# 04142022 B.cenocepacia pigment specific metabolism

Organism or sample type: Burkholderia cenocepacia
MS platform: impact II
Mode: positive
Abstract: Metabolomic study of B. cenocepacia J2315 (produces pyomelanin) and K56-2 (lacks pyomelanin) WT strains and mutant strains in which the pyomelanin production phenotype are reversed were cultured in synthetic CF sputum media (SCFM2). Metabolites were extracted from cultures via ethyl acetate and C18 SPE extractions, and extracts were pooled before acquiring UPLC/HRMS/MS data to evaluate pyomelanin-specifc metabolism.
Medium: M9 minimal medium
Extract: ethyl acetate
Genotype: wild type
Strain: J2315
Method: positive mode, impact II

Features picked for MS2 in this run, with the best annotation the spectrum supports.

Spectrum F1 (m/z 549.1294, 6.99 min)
437.1278	8
441.1050	13
442.1048	4
455.1246	5
469.0998	20
470.0984	10	C20H14F2N7O5+
473.0770	16	C18H11F2N8O6+
483.1160	6
487.0966	4	C20H16FN6O8+
501.0716	41	C19H11F2N8O7+
502.0751	11
503.0702	5	C20H13F2N6O8+
503.1253	4	C20H17F2N8O6+
515.0880	5	C20H13F2N8O7+
531.1186	37	C21H17F2N8O7+
532.1221	11
533.1165	5
549.1295	100	C21H19F2N8O8+ (precursor)
ID: Formula only (level 4): C21H18F2N8O8, [M+H]+.

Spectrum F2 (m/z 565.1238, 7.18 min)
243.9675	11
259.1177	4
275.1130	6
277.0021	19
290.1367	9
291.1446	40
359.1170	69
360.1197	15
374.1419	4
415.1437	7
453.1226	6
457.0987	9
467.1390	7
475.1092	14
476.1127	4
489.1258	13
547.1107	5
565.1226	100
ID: No annotation.

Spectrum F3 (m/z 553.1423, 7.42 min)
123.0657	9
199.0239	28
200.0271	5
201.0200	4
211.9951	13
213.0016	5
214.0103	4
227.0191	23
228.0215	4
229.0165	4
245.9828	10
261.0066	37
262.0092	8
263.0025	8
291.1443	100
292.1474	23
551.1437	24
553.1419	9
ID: Unknown.

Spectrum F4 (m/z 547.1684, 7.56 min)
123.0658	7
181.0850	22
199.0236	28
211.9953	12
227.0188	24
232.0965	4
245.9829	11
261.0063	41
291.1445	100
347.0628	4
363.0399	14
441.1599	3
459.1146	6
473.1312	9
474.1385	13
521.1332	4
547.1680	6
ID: Unassigned.

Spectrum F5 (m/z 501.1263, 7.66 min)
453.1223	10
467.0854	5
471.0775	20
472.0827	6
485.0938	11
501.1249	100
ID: Unknown.

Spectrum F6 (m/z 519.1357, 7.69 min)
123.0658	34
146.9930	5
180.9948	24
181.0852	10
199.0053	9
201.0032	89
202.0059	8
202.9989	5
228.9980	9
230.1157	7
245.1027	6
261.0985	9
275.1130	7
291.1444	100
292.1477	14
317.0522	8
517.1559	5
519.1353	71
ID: Unknown.

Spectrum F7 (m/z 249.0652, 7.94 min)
121.0278	3	C7H5O2+
130.0286	46
131.0311	3
146.0215	3
221.0704	13	C14H9N2O+
249.0656	100	C15H9N2O2+ (precursor)
ID: Tryptanthrin, O=C1c2ccccc2-n2c1nc1ccccc1c2=O; C15H8N2O2, [M+H]+. No standard was run. Class: Diazanaphthalenes. (p = 0.96).
Possible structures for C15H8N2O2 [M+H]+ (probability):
  Tryptanthrin, O=C1c2ccccc2-n2c1nc1ccccc1c2=O 96%
  something else 4%

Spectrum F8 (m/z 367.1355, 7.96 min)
105.0329	12	C7H5O+
106.0359	2
181.0640	5	C13H9O+
195.0618	12	C8H12NaO4+
197.0595	10	C13H9O2+
225.0533	5	C14H9O3+
239.0696	10	C15H11O3+
240.0721	2
240.9980	6
271.0420	9
272.0479	7
281.0989	9
319.0076	6
319.0457	10
320.0472	4
347.0405	5
349.0373	3
367.1353	100	C16H24NaO8+ (precursor)
ID: Composition C16H24NaO8+; not identified further. (p = 0.95)

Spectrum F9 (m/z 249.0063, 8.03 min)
97.0101	12	C5H5S+
109.0278	22	C6H5O2+
125.0048	15	C6H5OS+
130.0281	80
153.0001	27	C7H5O2S+
156.9777	15	C6H5OS2+
157.9847	11	C6H6OS2+•
158.9925	18	C6H7OS2+
167.0153	17	C8H7O2S+
184.9718	69	C7H5O2S2+
185.9797	71	C7H6O2S2+•
186.9874	79	C7H7O2S2+
201.0032	96	C8H9O2S2+
202.0106	82	C8H10O2S2+•
218.9597	37	C7H7O2S3+
221.0704	27
233.9834	74	C8H10O2S3+•
249.0067	100	C9H13O2S3+ (precursor)
ID: Ion C9H13O2S3+, likely [M+H]+ of C9H12O2S3; structure open. Class: Phenols. (p = 0.99).
Possible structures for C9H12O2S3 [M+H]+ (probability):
  CSc1cc(O)c(SC)c(SC)c1O 30%
  CSc1c(O)cc(O)c(SC)c1SC (in silico) 5%
  CSc1cc(O)c(O)c(SC)c1SC (in silico) 3%
  something else 62%

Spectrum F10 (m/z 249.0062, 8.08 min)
97.0103	15	C5H5S+
109.0278	19	C6H5O2+
125.0052	19	C6H5OS+
130.0279	21
152.9998	36	C7H5O2S+
154.0072	14	C7H6O2S+•
156.9768	20	C6H5OS2+
158.9928	19	C6H7OS2+
167.0156	15	C8H7O2S+
184.9721	81	C7H5O2S2+
185.9798	88	C7H6O2S2+•
186.9870	91	C7H7O2S2+
201.0034	90	C8H9O2S2+
202.0104	69	C8H10O2S2+•
203.0102	12
218.9595	39	C7H7O2S3+
233.9832	77	C8H10O2S3+•
249.0069	100	C9H13O2S3+ (precursor)
ID: Ion C9H13O2S3+, likely [M+H]+ of C9H12O2S3; structure open. Class: Phenols. (p = 1.00).
Possible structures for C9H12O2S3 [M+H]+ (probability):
  CSc1cc(O)c(SC)c(SC)c1O 30%
  CSc1c(O)cc(O)c(SC)c1SC (in silico) 5%
  CSc1cc(O)c(O)c(SC)c1SC (in silico) 3%
  something else 62%

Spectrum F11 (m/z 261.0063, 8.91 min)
91.0535	18	C7H7+
123.0262	26	C7H7S+
124.0335	35	C7H8S+•
138.0497	16	C8H10S+•
156.0053	17	C7H8S2+•
171.0291	26	C8H11S2+
184.0010	36	C8H8OS2+•
185.0082	15	C8H9OS2+
198.9874	19	C8H7O2S2+
199.0239	82	C9H11OS2+
202.9646	11	C7H7OS3+
211.9953	82	C9H8O2S2+•
213.0023	37	C9H9O2S2+
214.0101	14	C9H10O2S2+•
227.0188	60	C10H11O2S2+
230.9591	61	C8H7O2S3+
245.9831	34	C9H10O2S3+•
261.0065	100	C10H13O2S3+ (precursor)
ID: Ion C10H13O2S3+, likely [M+H]+ of C10H12O2S3; structure open. Class: Organooxygen compounds. (p = 1.00).
Possible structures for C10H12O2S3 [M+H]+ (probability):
  CSC1=C(C)C(=O)C(SC)=C(SC)C1=O 30%
  CSC1=C(C)C(SC)=C(SC)C(=O)C1=O (in silico) 3%
  something else 67%

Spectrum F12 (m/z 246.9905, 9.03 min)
109.0100	4
110.0173	4
170.9917	6
184.9706	4
185.0084	12	C8H9OS2+
188.9499	10	C6H5OS3+
197.9788	4
198.9873	6
213.0034	23	C9H9O2S2+
214.0071	4
216.9441	64	C7H5O2S3+
217.9454	6
218.9414	7
230.9594	34	C8H7O2S3+
231.9677	100	C8H8O2S3+•
232.9712	13
233.9658	8
246.9911	44	C9H11O2S3+ (precursor)
ID: Level 2: C9H10O2S3 | [M+H]+ | CSC1=CC(=O)C(SC)=C(SC)C1=O. Compound class: Organic oxygen compounds > Organooxygen compounds.

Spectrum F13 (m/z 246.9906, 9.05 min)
109.0097	5
157.0135	8
160.9551	4
170.9921	5
185.0081	10	C8H9OS2+
188.9488	9	C6H5OS3+
197.9800	5
198.9872	5
213.0031	20	C9H9O2S2+
215.9368	5
216.9440	90	C7H5O2S3+
217.9475	10
218.9405	9
230.9601	39	C8H7O2S3+
231.9671	100	C8H8O2S3+•
232.9695	11
233.9636	9
246.9911	38	C9H11O2S3+ (precursor)
ID: [M+H]+ of C9H10O2S3; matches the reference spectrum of CSC1=CC(=O)C(SC)=C(SC)C1=O. (Organic oxygen compounds / Organooxygen compounds)

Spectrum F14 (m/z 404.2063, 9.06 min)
69.0331	4
83.0487	4	C5H7O+
93.0695	13	C7H9+
105.0693	100	C8H9+
106.0723	8
111.0434	5	C6H7O2+
119.0484	23	C8H7O+
121.0645	47	C8H9O+
122.0680	4
129.0546	7	C6H9O3+
147.0641	7	C6H11O4+
267.1222	13	C14H19O5+
358.0188	4
387.1800	17	C22H27O6+
388.1837	3
ID: Ion C22H30NO6+, likely [M+NH4]+ of C22H26O6; structure open. (p = 0.94).
Possible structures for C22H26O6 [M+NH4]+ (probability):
  Cc1ccc(C2OC3COC(c4ccc(C)cc4)OC3C(C(O)CO)O2)cc1 47%
  Cc1ccc(C2OCC(C(O)C(O)C3COC(c4ccc(C)cc4)O3)O2)cc1 9%
  Cc1ccccc1C1OC2COC(c3ccccc3C)OC2C(C(O)CO)O1 4%
  Cc1ccc(C2OCC(C3OC(c4ccc(C)cc4)OC3C(O)CO)O2)cc1 3%
  something else 37%

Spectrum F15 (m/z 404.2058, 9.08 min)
69.0331	4
85.0277	3
91.0530	4
93.0693	13	C7H9+
105.0692	100	C8H9+
106.0724	7
111.0437	4	C6H7O2+
119.0483	12	C8H7O+
121.0641	48	C8H9O+
122.0675	3
129.0534	6	C6H9O3+
147.0644	8	C6H11O4+
267.1212	13	C14H19O5+
387.1790	18	C22H27O6+
388.1804	3
ID: Composition C22H30NO6+; not identified further. (p = 1.00)

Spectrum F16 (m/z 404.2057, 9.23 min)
69.0329	5	C4H5O+
83.0486	4	C5H7O+
85.0279	5	C4H5O2+
91.0535	9	C7H7+
93.0690	17	C7H9+
105.0694	75	C8H9+
106.0724	5
111.0436	5	C6H7O2+
119.0482	100	C8H7O+
120.0518	8
121.0641	34	C8H9O+
122.0671	4
129.0537	7	C6H9O3+
147.0636	10	C6H11O4+
265.1064	6	C14H17O5+
267.1210	9	C14H19O5+
283.1176	5	C14H19O6+
387.1792	10	C22H27O6+
ID: Ion C22H30NO6+, likely [M+NH4]+ of C22H26O6; structure open. (p = 0.99).
Possible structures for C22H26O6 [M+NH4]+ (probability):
  Cc1ccc(C2OC3COC(c4ccc(C)cc4)OC3C(C(O)CO)O2)cc1 44%
  Cc1ccc(C2OCC(C(O)C(O)C3COC(c4ccc(C)cc4)O3)O2)cc1 7%
  Cc1ccc(C2OCC(C3OC(c4ccc(C)cc4)OC3C(O)CO)O2)cc1 4%
  Cc1cccc(C2OC3COC(c4cccc(C)c4)OC3C(C(O)CO)O2)c1 3%
  something else 42%

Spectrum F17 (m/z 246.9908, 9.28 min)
109.0102	6
170.9918	8
185.0090	9	C8H9OS2+
188.9504	10	C6H5OS3+
197.9801	6
198.9873	7
213.0041	20	C9H9O2S2+
214.9826	10
215.9369	7
216.9442	88	C7H5O2S3+
217.9461	9
218.9409	10
230.9601	42	C8H7O2S3+
231.9671	100	C8H8O2S3+•
232.9684	14
233.9649	7
245.0307	6
246.9913	39	C9H11O2S3+ (precursor)
ID: C9H10O2S3, [M+H]+, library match (level 2). SMILES C1(SC)=CC(=O)C(SC)=C(SC)C1=O. Class: Organooxygen compounds.

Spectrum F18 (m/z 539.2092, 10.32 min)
105.0697	6	C8H9+
195.0625	47	C8H12NaO4+
196.0674	5
281.0996	86
282.1037	12
367.1369	35
368.1391	5
453.1715	12
539.2091	100	C24H36NaO12+ (precursor)
ID: Composition C24H36NaO12+; not identified further. (p = 1.00)

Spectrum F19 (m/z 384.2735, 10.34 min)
70.0646	6	C4H8N+
72.0443	7	C3H6NO+
79.0534	11	C6H7+
81.0697	13	C6H9+
83.0851	9	C6H11+
90.0545	38	C3H8NO2+
91.0542	8	C7H7+
93.0693	10	C7H9+
95.0847	13	C7H11+
107.0854	11	C8H11+
121.1011	28	C9H13+
135.1168	18	C10H15+
147.1165	10	C11H15+
277.2157	18	C18H29O2+
348.2536	19	C21H34NO3+
366.2634	100	C21H36NO4+
367.2676	24
384.2753	12	C21H38NO5+ (precursor)
ID: Ion C21H38NO5+, likely [M+H]+ of C21H37NO5; structure open. (p = 0.91)

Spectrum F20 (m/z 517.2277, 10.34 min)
69.0331	57	C4H5O+
87.0440	10	C4H7O2+
155.0696	100	C8H11O3+
156.0730	4
173.0810	6	C8H13O4+
241.1065	31	C12H17O5+
242.1090	5
259.1172	14	C12H19O6+
261.0057	5
327.1438	8	C16H23O7+
345.1541	12	C16H25O8+
423.0034	5
431.1920	4
ID: Composition C24H37O12+; not identified further. (p = 0.94)

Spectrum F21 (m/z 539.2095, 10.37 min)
195.0626	33	C8H12NaO4+
196.0658	2
281.0995	63
282.1026	7
367.1362	26
368.1403	4
453.1725	7
539.2091	100	C24H36NaO12+ (precursor)
ID: Composition C24H36NaO12+; not identified further. (p = 1.00)

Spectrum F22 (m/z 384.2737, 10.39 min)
72.0438	7	C3H6NO+
79.0538	9	C6H7+
81.0694	13	C6H9+
83.0850	9	C6H11+
90.0545	38	C3H8NO2+
91.0541	8	C7H7+
93.0693	16	C7H9+
95.0851	12	C7H11+
107.0850	10	C8H11+
121.1009	27	C9H13+
133.1004	6	C10H13+
135.1164	20	C10H15+
147.1166	11	C11H15+
277.2159	20	C18H29O2+
348.2527	17	C21H34NO3+
366.2634	100	C21H36NO4+
367.2675	21
384.2737	12	C21H38NO5+ (precursor)
ID: Ion C21H38NO5+, likely [M+H]+ of C21H37NO5; structure open. (p = 0.91)

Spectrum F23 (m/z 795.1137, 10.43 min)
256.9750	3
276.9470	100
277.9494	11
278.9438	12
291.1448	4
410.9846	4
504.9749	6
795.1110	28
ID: No confident match or formula.

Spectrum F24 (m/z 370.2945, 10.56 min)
72.0433	7	C3H6NO+
79.0541	4	C6H7+
81.0692	11	C6H9+
83.0856	6	C6H11+
90.0545	100	C3H8NO2+
91.0575	5
93.0701	4
95.0847	13	C7H11+
97.1011	5	C7H13+
107.0852	4	C8H11+
109.1005	6	C8H13+
121.0993	5
123.1165	4
334.2734	7	C21H36NO2+
352.2840	39	C21H38NO3+
353.2878	11
370.2946	95	C21H40NO4+ (precursor)
ID: Composition C21H40NO4+; not identified further. (p = 1.00)

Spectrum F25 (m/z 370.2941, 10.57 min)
69.0693	3
72.0441	9	C3H6NO+
79.0537	3
81.0696	14	C6H9+
83.0851	7	C6H11+
90.0545	100	C3H8NO2+
91.0561	6
93.0696	4	C7H9+
95.0850	16	C7H11+
97.1006	6	C7H13+
107.0851	3
109.1009	9	C8H13+
121.1009	3
334.2739	7	C21H36NO2+
352.2838	37	C21H38NO3+
353.2878	8
370.2946	74	C21H40NO4+ (precursor)
ID: Composition C21H40NO4+; not identified further. (p = 1.00)

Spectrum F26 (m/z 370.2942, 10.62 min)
67.0539	3
69.0695	4
72.0438	9	C3H6NO+
79.0536	3
81.0694	14	C6H9+
83.0850	7	C6H11+
90.0544	100	C3H8NO2+
91.0557	5
93.0695	4	C7H9+
95.0849	17	C7H11+
97.1007	6	C7H13+
107.0849	4
109.1008	9	C8H13+
121.1008	3
334.2736	8	C21H36NO2+
352.2840	37	C21H38NO3+
353.2870	8
370.2943	76	C21H40NO4+ (precursor)
ID: Composition C21H40NO4+; not identified further. (p = 1.00)

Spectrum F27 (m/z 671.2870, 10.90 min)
195.0621	19	C8H12NaO4+
213.0731	7	C8H14NaO5+
223.0937	12	C10H16NaO4+
281.0996	35
282.1029	4
299.1089	16	C12H20NaO7+
309.1309	24
367.1351	12
385.1475	15
395.1667	20
396.1714	5
471.1847	5
481.2037	10
567.2455	5	C28H39O12+
671.2866	100	C30H48NaO15+ (precursor)
ID: Ion C30H48NaO15+, likely [M+Na]+ of C30H48O15; structure open. Class: Carboxylic acids and derivatives. (p = 0.97)

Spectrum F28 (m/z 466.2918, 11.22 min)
69.0696	4
81.0691	7	C6H9+
83.0853	9	C6H11+
93.0694	5	C7H9+
95.0848	10	C7H11+
97.0644	3
97.1008	7	C7H13+
107.0853	4
109.1009	4	C8H13+
121.1004	5	C9H13+
135.1162	5	C10H15+
294.2796	4	C19H36NO+
325.2731	100	C20H37O3+
326.2768	21
ID: Lipid: LPE 17:1 (C22H44NO7P, [M+H]+).

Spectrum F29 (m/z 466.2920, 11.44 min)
69.0694	6	C5H9+
81.0694	7	C6H9+
83.0852	9	C6H11+
93.0689	5	C7H9+
95.0849	10	C7H11+
97.1008	9	C7H13+
98.9836	10	H4O4P+
109.1008	6	C8H13+
121.1006	5	C9H13+
135.1160	4	C10H15+
216.0626	6	C5H15NO6P+
294.2777	16	C19H36NO+
325.2732	100	C20H37O3+
326.2762	20
405.2366	6	C20H38O6P+
448.2809	12	C22H43NO6P+
449.2840	4
466.2910	29	C22H45NO7P+ (precursor)
ID: Fragments are those of a lysophosphatidylethanolamine. Mass fits LPE 17:1, C22H44NO7P, as [M+H]+.
